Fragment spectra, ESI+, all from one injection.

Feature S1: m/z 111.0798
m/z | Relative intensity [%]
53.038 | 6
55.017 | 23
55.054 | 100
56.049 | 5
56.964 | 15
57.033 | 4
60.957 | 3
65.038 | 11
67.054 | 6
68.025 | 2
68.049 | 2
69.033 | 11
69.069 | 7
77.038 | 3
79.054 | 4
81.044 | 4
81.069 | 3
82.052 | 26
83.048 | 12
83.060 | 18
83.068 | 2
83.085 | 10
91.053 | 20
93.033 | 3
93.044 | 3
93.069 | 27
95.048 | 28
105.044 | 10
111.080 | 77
Ion formula C7H11O+; adduct and structure open. Retention time: 11.3 min.
Peaks: 53.038 C4H5+ (C3H6O lost) | 55.017 C3H3O+ (C4H8 lost) | 55.054 C4H7+ (C3H4O lost) | 57.033 C3H5O+ (C4H6 lost) | 65.038 C5H5+ (C2H6O lost) | 67.054 C5H7+ (C2H4O lost) | 69.033 C4H5O+ (C3H6 lost) | 69.069 C5H9+ (C2H2O lost) | 83.048 C5H7O+ (C2H4 lost) | 83.085 C6H11+ (CO lost) | 93.069 C7H9+ (H2O lost) | 95.048 C6H7O+ (CH4 lost) | 111.080 C7H11O+ (precursor)

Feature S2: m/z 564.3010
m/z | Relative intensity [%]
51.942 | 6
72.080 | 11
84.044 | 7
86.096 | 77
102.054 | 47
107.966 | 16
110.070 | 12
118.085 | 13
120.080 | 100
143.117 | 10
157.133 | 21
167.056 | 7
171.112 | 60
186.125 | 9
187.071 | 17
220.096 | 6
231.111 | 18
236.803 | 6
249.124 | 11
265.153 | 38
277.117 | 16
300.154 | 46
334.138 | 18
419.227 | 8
Likely formula C27H41N5O8 ([M+H]+, ion C27H42N5O8+). Retention time: 11.2 min.
Chance of each structure for C27H41N5O8 [M+H]+: CC(C)CC(N)C(=O)NCC(=O)NC(CCC(=O)O)C(=O)NC(Cc1ccccc1)C(=O)NC(C(=O)O)C(C)C (in silico) 0.11 | CCC(C)C(N)C(=O)NCC(=O)NC(CCC(=O)O)C(=O)NC(Cc1ccccc1)C(=O)NC(C(=O)O)C(C)C (in silico) 0.03 | other 0.86
Peaks: 72.080 C4H10N+ | 84.044 C4H6NO+ | 86.096 C5H12N+ | 102.054 C4H8NO2+ | 110.070 C5H8N3+ | 118.085 C5H12NO2+ | 120.080 C8H10N+ | 143.117 C7H15N2O+ | 157.133 C8H17N2O+ | 167.056 C6H7N4O2+ | 171.112 C8H15N2O2+ | 187.071 C7H11N2O4+ | 220.096 C12H14NO3+ | 231.111 C13H15N2O2+ | 249.124 C16H15N3+• | 265.153 C14H21N2O3+ | 300.154 C13H22N3O5+ | 419.227 C21H31N4O5+

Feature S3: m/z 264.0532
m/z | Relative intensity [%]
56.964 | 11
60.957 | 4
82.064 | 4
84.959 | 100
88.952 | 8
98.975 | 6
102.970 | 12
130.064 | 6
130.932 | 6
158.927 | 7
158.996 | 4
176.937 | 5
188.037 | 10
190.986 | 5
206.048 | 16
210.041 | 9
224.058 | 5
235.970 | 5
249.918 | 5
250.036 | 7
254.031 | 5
Unassigned. Retention time: 11.2 min.

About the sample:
Source: Homo sapiens
Acquired on: Orbitrap Fusion Lumos
Sample metadata: material: plasma (NIST RM 8231 suite); method: C18 HSS T3, positive mode; group: suite 3 material A; extract: cold ethanol protein precipitation
Project: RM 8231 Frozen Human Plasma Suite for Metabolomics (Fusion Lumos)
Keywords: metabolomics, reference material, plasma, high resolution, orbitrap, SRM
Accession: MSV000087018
